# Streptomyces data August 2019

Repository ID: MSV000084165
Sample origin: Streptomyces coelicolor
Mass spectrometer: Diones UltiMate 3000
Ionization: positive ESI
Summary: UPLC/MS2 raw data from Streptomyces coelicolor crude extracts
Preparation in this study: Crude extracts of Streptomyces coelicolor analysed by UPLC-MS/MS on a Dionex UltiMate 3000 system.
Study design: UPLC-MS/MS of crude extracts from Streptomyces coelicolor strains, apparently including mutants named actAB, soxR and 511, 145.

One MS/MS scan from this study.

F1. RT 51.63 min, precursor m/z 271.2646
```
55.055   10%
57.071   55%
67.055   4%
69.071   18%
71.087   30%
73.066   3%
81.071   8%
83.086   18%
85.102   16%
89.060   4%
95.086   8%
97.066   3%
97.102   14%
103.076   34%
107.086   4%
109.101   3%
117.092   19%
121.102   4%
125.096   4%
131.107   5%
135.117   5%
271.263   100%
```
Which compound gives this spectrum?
Likely formula C17H34O2 ([M+H]+, ion C17H35O2+). Class: Fatty Acyls.
Peaks: 271.263 = precursor; 135.117 = C10H15+; 131.107 = C7H15O2+; 125.096 = C8H13O+; 121.102 = C9H13+; 117.092 = C6H13O2+; 109.101 = C8H13+; 107.086 = C8H11+; 103.076 = C5H11O2+; 97.102 = C7H13+; 97.066 = C6H9O+; 95.086 = C7H11+; 85.102 = C6H13+; 83.086 = C6H11+; 81.071 = C6H9+; 73.066 = C4H9O+; 71.087 = C5H11+; 69.071 = C5H9+; 67.055 = C5H7+; 57.071 = C4H9+; 55.055 = C4H7+
Ranked candidates for C17H34O2 [M+H]+: Methyl hexadecanoate, CCCCCCCCCCCCCCCC(=O)OC (0.38); none of these (0.62)
